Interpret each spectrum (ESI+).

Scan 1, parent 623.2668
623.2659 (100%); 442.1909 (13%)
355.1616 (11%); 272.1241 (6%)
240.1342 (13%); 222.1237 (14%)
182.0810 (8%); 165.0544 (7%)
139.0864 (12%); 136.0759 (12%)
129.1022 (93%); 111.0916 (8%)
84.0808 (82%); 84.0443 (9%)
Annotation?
C27H39N6O11+; most likely C27H38N6O11 as [M+H]+. No structure assigned. Estimated probability 0.90. RT = 2.7 min.
Ranked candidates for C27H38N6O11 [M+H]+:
  NCCCCC(NC(=O)C1CCC(=O)N1)C(=O)NC(CC(=O)O)C(=O)NC(CO)C(=O)NC(Cc1ccc(O)cc1)C(=O)O (in silico) 0.20
  none of these 0.80

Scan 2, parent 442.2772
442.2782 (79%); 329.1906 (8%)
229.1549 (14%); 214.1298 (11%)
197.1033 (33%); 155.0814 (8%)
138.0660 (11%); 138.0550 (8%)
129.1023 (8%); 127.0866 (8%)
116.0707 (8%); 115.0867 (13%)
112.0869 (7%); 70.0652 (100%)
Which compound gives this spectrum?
C19H36N7O5+; most likely C19H35N7O5 as [M+H]+. No structure assigned. Likely class: Polypeptides. Estimated probability 0.91. RT = 2.7 min

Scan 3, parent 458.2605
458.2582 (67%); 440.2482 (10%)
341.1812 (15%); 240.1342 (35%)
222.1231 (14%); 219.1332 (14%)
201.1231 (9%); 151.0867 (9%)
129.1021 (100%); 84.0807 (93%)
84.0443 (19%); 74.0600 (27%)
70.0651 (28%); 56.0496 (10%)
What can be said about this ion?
Ion formula C20H36N5O7+; adduct and structure open. Likely class: Polypeptides. Estimated probability 1.00. RT = 2.5 min

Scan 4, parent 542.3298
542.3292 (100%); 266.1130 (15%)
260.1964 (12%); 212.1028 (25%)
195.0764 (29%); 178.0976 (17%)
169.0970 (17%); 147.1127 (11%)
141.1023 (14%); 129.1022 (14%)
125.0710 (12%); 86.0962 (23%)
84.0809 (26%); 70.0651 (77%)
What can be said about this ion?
C24H44N7O7+; most likely C24H43N7O7 as [M+H]+. No structure assigned. Likely class: Polypeptides. Estimated probability 0.99. RT = 2.6 min

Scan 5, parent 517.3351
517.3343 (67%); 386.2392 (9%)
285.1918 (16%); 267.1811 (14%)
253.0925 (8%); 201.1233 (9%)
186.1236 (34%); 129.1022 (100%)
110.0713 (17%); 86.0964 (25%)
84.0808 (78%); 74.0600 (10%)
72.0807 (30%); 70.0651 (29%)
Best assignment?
C23H45N6O7+; most likely C23H44N6O7 as [M+H]+. No structure assigned. Likely class: Carboxylic acids and derivatives. Estimated probability 0.99. RT = 3.5 min

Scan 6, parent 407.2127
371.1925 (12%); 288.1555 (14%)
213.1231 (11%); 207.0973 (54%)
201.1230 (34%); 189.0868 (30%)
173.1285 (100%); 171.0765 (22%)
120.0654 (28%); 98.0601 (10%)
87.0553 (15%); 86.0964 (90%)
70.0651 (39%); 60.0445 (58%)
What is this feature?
C16H31N4O8+; most likely C16H30N4O8 as [M+H]+. No structure assigned. Likely class: Polypeptides. Estimated probability 0.96. RT = 2.7 min.
Ranked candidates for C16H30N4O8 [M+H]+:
  CC(C)CC(NC(=O)C(N)CO)C(=O)NC(CO)C(=O)NC(C(=O)O)C(C)O (in silico) 0.12
  none of these 0.88

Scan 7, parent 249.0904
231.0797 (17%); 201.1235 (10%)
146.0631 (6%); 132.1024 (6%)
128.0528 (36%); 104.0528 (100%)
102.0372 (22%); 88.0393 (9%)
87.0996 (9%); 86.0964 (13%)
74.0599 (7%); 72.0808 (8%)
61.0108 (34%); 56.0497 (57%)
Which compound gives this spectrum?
C9H17N2O4S+; most likely C9H16N2O4S as [M+H]+. No structure assigned. Likely class: Carboxylic acids and derivatives. Estimated probability 0.95. RT = 2.4 min

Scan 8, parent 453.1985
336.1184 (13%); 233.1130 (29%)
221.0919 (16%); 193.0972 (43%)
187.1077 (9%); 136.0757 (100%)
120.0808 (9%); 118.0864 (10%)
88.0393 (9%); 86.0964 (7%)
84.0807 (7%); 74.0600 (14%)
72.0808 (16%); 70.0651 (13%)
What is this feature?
C20H29N4O8+; most likely C20H28N4O8 as [M+H]+. No structure assigned. Estimated probability 0.97. RT = 3.5 min.
Ranked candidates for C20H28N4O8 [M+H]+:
  CC(C)C(NC(=O)C(CC(=O)O)NC(=O)C(Cc1ccc(O)cc1)NC(=O)CN)C(=O)O (in silico) 0.15
  none of these 0.85

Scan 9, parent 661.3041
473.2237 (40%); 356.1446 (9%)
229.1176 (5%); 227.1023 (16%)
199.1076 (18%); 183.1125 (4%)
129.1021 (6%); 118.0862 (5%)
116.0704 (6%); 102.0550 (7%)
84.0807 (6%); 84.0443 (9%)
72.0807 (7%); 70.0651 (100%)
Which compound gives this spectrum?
C27H45N6O13+; most likely C27H44N6O13 as [M+H]+. No structure assigned. Estimated probability 0.96. RT = 3.4 min

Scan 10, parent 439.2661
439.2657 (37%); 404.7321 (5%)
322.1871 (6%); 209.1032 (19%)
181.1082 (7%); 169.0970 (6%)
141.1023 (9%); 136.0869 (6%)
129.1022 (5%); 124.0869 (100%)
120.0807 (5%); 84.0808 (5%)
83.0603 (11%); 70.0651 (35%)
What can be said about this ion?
C20H35N6O5+; most likely C20H34N6O5 as [M+H]+. No structure assigned. Likely class: Polypeptides. Estimated probability 0.95. RT = 3.4 min

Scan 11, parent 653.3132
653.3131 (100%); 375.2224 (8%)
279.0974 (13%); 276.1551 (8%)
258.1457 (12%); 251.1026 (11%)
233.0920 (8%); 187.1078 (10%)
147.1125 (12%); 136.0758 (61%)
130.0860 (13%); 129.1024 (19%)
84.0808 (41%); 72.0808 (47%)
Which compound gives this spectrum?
C29H45N6O11+; most likely C29H44N6O11 as [M+H]+. No structure assigned. Likely class: Polypeptides. Estimated probability 1.00. RT = 2.9 min.
Ranked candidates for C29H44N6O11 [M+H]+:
  CC(C)C(NC(=O)C(CC(=O)O)NC(=O)C(N)Cc1ccc(O)cc1)C(=O)NC(CCC(=O)O)C(=O)NC(CCCCN)C(=O)O (in silico) 0.13
  none of these 0.87

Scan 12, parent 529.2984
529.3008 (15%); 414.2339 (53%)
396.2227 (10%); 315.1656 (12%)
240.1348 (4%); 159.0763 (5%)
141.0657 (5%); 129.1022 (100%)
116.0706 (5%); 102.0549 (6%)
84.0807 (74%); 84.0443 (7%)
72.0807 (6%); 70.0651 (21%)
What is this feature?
C23H41N6O8+; most likely C23H40N6O8 as [M+H]+. No structure assigned. Estimated probability 0.99. RT = 3.0 min.
Ranked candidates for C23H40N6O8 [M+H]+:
  CC(C)C(NC(=O)C(CCCCN)NC(=O)C(CCC(=O)O)NC(=O)CN)C(=O)N1CCCC1C(=O)O (in silico) 0.15
  none of these 0.85

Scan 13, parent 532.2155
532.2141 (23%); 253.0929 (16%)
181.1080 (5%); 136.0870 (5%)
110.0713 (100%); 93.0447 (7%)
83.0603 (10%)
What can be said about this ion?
C23H30N7O8+; most likely C23H29N7O8 as [M+H]+. No structure assigned. Likely class: Polypeptides. Estimated probability 1.00. RT = 2.2 min.
Ranked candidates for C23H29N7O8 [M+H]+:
  NC(=O)CC(NC(=O)C(CC(=O)O)NC(=O)C(N)Cc1cnc[nH]1)C(=O)NC(Cc1ccccc1)C(=O)O (in silico) 0.17
  none of these 0.83

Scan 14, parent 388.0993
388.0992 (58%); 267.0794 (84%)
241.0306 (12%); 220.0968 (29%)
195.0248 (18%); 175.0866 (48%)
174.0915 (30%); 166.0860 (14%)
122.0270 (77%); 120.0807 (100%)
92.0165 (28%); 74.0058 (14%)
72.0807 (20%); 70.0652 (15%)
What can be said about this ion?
C15H22N3O5S2+; most likely C15H21N3O5S2 as [M+H]+. No structure assigned. Likely class: Carboxylic acids and derivatives. Estimated probability 0.99. RT = 2.3 min.
Ranked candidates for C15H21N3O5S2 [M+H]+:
  NC(CSSCC(N)C(=O)NC(Cc1ccccc1)C(=O)O)C(=O)O (in silico) 0.19
  none of these 0.81

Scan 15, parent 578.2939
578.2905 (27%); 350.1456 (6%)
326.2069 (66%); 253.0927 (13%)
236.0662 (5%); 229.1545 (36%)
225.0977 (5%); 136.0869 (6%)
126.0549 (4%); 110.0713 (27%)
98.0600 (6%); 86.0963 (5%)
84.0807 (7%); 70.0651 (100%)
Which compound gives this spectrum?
C26H40N7O8+; most likely C26H39N7O8 as [M+H]+. No structure assigned. Likely class: Polypeptides. Estimated probability 1.00. RT = 3.5 min.
Ranked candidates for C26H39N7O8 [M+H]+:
  CC(C)CC(NC(=O)C1CCCN1C(=O)C1CCCN1C(=O)C(Cc1cnc[nH]1)NC(=O)C(N)CC(=O)O)C(=O)O (in silico) 0.06
  CCC(C)C(NC(=O)C1CCCN1C(=O)C1CCCN1C(=O)C(Cc1cnc[nH]1)NC(=O)C(N)CC(=O)O)C(=O)O (in silico) 0.05
  none of these 0.89

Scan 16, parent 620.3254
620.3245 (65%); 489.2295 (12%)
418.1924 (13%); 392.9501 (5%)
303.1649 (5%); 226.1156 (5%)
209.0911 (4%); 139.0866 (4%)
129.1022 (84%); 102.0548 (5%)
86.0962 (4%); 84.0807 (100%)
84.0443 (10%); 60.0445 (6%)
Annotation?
C25H46N7O11+; most likely C25H45N7O11 as [M+H]+. No structure assigned. Likely class: Polypeptides. Estimated probability 0.99. RT = 2.3 min

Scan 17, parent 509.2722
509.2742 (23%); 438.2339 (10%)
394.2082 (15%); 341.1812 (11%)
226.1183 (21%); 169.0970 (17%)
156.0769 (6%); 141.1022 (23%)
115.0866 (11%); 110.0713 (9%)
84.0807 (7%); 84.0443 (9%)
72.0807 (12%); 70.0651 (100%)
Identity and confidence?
C23H37N6O7+; most likely C23H36N6O7 as [M+H]+. No structure assigned. Likely class: Polypeptides. Estimated probability 0.98. RT = 3.2 min.
Ranked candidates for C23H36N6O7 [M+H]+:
  CC(N)C(=O)N1CCCC1C(=O)N1CCCC1C(=O)NC(CCC(N)=O)C(=O)N1CCCC1C(=O)O (in silico) 0.22
  none of these 0.78

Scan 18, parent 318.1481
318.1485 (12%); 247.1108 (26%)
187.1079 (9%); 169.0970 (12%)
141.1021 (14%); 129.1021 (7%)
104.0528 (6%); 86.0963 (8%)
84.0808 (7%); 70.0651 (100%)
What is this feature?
C13H24N3O4S+; most likely C13H23N3O4S as [M+H]+. No structure assigned. Likely class: Carboxylic acids and derivatives. Estimated probability 1.00. RT = 2.4 min.
Ranked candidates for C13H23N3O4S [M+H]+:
  Ala-Pro-Met, CSCCC(NC(=O)C1CCCN1C(=O)C(C)N)C(=O)O 0.45
  none of these 0.55

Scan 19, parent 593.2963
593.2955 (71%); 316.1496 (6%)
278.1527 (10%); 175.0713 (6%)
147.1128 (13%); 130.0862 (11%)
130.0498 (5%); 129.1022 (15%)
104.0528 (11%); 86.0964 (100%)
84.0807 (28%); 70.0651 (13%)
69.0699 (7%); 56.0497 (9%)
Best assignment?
Ion formula C24H45N6O9S+; adduct and structure open. Likely class: Polypeptides. Estimated probability 0.99. RT = 3.2 min

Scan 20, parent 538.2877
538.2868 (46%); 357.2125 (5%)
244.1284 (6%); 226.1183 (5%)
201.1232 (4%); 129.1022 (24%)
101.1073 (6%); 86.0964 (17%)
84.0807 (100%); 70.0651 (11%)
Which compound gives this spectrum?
C25H40N5O8+; most likely C25H39N5O8 as [M+H]+. No structure assigned. Likely class: Polypeptides. Estimated probability 1.00. RT = 3.3 min.
Ranked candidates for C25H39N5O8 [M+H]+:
  CC(C)CC(NC(=O)C(CC(=O)O)NC(=O)C(N)CCCCN)C(=O)NC(Cc1ccc(O)cc1)C(=O)O (in silico) 0.17
  CCC(C)C(NC(=O)C(CC(=O)O)NC(=O)C(N)CCCCN)C(=O)NC(Cc1ccc(O)cc1)C(=O)O (in silico) 0.04
  none of these 0.79

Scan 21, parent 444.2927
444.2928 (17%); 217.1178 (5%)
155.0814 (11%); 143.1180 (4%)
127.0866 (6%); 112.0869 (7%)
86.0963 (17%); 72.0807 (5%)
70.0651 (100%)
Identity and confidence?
C19H38N7O5+; most likely C19H37N7O5 as [M+H]+. No structure assigned. Likely class: Polypeptides. Estimated probability 0.96. RT = 3.5 min

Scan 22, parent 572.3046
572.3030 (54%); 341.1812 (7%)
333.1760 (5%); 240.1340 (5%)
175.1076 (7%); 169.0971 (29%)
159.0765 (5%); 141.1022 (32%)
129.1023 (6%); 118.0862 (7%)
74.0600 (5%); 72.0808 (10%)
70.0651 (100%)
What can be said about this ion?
C24H42N7O9+; most likely C24H41N7O9 as [M+H]+. No structure assigned. Likely class: Polypeptides. Estimated probability 0.97. RT = 3.3 min.
Ranked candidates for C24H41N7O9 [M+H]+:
  CC(N)C(=O)N1CCCC1C(=O)NC(C)C(=O)NC(C(=O)NCC(=O)NCC(=O)NC(C(=O)O)C(C)C)C(C)O (in silico) 0.10
  none of these 0.90

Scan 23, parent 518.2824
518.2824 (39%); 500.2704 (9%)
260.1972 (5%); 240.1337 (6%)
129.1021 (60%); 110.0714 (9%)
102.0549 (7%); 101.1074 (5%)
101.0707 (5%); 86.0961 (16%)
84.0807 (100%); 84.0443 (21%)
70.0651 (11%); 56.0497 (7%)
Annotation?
C22H40N5O9+; most likely C22H39N5O9 as [M+H]+. No structure assigned. Likely class: Polypeptides. Estimated probability 0.96. RT = 2.7 min.
Ranked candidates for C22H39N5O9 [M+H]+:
  CC(C)CC(NC(=O)C(CCC(=O)O)NC(=O)C(CCC(=O)O)NC(=O)C(N)CCCCN)C(=O)O (in silico) 0.17
  CCC(C)C(NC(=O)C(CCC(=O)O)NC(=O)C(CCC(=O)O)NC(=O)C(N)CCCCN)C(=O)O (in silico) 0.05
  none of these 0.78

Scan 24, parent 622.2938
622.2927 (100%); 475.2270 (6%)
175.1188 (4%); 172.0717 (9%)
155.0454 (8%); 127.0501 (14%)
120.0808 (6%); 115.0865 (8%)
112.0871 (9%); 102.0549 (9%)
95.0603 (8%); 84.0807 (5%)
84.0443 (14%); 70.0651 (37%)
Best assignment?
C26H40N9O9+; most likely C26H39N9O9 as [M+H]+. No structure assigned. Likely class: Carboxylic acids and derivatives. Estimated probability 0.99. RT = 2.9 min.
Ranked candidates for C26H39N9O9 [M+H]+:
  N=C(N)NCCCC(NC(=O)C(CCC(=O)O)NC(=O)C(CC(N)=O)NC(=O)CN)C(=O)NC(Cc1ccccc1)C(=O)O (in silico) 0.21
  none of these 0.79

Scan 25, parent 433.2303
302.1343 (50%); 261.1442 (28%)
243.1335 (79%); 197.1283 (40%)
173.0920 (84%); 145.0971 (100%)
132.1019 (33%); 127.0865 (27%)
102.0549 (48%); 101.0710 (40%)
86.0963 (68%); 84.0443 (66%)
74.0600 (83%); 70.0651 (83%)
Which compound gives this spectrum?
C18H33N4O8+; most likely C18H32N4O8 as [M+H]+. No structure assigned. Estimated probability 0.98. RT = 3.5 min

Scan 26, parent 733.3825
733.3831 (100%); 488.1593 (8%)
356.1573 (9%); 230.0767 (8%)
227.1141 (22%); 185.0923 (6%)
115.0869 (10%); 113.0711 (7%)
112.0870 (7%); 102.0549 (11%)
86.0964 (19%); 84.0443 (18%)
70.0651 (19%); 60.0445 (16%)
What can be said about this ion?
C29H53N10O12+; most likely C29H52N10O12 as [M+H]+. No structure assigned. Likely class: Carboxylic acids and derivatives. Estimated probability 0.90. RT = 2.8 min

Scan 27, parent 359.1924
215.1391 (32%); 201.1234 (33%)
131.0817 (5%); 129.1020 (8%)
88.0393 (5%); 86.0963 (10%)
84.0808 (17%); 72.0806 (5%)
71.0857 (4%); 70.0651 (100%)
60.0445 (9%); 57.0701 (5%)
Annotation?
C15H27N4O6+; most likely C15H26N4O6 as [M+H]+. No structure assigned. Estimated probability 0.97. RT = 2.7 min

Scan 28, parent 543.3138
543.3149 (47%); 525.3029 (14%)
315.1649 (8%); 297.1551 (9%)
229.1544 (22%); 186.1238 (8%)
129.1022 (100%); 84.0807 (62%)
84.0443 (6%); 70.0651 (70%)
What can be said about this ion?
C24H43N6O8+; most likely C24H42N6O8 as [M+H]+. No structure assigned. Estimated probability 0.99. RT = 3.0 min.
Ranked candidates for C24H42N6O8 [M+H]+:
  CC(C)CC(NC(=O)C1CCCN1C(=O)C(CCCCN)NC(=O)CNC(=O)C(N)CCC(=O)O)C(=O)O (in silico) 0.09
  CCC(C)C(NC(=O)C1CCCN1C(=O)C(CCCCN)NC(=O)CNC(=O)C(N)CCC(=O)O)C(=O)O (in silico) 0.03
  none of these 0.88

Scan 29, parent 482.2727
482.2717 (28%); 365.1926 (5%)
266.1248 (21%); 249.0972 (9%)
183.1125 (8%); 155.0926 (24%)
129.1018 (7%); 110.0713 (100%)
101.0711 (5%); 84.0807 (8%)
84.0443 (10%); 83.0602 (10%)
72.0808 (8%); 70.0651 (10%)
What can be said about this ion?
C21H36N7O6+; most likely C21H35N7O6 as [M+H]+. No structure assigned. Likely class: Polypeptides. Estimated probability 0.98. RT = 2.4 min.
Ranked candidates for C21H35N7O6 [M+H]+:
  CC(C)C(NC(=O)C(NC(=O)C(CCC(N)=O)NC(=O)C(N)Cc1cnc[nH]1)C(C)C)C(=O)O (in silico) 0.22
  none of these 0.78

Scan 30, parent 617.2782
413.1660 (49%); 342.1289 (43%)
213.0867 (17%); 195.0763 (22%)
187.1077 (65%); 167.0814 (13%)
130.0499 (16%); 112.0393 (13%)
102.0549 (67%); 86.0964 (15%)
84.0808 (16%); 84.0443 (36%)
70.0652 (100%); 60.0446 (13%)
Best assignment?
C25H41N6O12+; most likely C25H40N6O12 as [M+H]+. No structure assigned. Likely class: Polypeptides. Estimated probability 0.96. RT = 3.3 min.
Ranked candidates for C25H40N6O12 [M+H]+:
  CC(=O)NC(CO)C(=O)NC(CCC(=O)O)C(=O)NC(C(=O)NC(C)C(=O)N1CCCC1C(=O)NC(C)C(=O)O)C(C)O (in silico) 0.12
  none of these 0.88

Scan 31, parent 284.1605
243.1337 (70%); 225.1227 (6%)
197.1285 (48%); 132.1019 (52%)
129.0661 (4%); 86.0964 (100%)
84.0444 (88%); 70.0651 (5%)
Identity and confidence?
Tentative composition C13H22N3O4+. Another ion of the same compound would help confirm this. Estimated probability 0.83. RT = 2.6 min

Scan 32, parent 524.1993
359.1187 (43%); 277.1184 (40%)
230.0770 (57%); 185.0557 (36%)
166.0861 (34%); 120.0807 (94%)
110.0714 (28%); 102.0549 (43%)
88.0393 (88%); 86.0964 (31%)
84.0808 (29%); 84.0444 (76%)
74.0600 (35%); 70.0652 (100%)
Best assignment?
C22H30N5O10+; most likely C22H29N5O10 as [M+H]+. No structure assigned. Likely class: Polypeptides. Estimated probability 0.99. RT = 3.5 min.
Ranked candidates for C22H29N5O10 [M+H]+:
  NC(=O)CC(NC(=O)C(N)CC(=O)O)C(=O)NC(CCC(=O)O)C(=O)NC(Cc1ccccc1)C(=O)O (in silico) 0.20
  none of these 0.80

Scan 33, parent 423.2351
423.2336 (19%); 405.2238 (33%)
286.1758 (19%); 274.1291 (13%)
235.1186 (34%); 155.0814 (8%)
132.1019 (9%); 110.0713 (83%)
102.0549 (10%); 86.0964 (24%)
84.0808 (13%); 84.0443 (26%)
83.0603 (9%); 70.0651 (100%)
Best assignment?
C19H31N6O5+; most likely C19H30N6O5 as [M+H]+. No structure assigned. Likely class: Polypeptides. Estimated probability 1.00. RT = 3.2 min.
Ranked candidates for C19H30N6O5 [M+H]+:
  CC(C)CC(NC(=O)CNC(=O)C1CCCN1C(=O)C(N)Cc1cnc[nH]1)C(=O)O (in silico) 0.09
  CCC(C)C(NC(=O)CNC(=O)C1CCCN1C(=O)C(N)Cc1cnc[nH]1)C(=O)O (in silico) 0.06
  none of these 0.85

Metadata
Source: Homo sapiens
Acquired on: Q Exactive
Run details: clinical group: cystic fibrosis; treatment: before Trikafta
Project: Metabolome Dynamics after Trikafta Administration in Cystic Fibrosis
Keywords: Cystic fibrosis, TRIKAFTA
MassIVE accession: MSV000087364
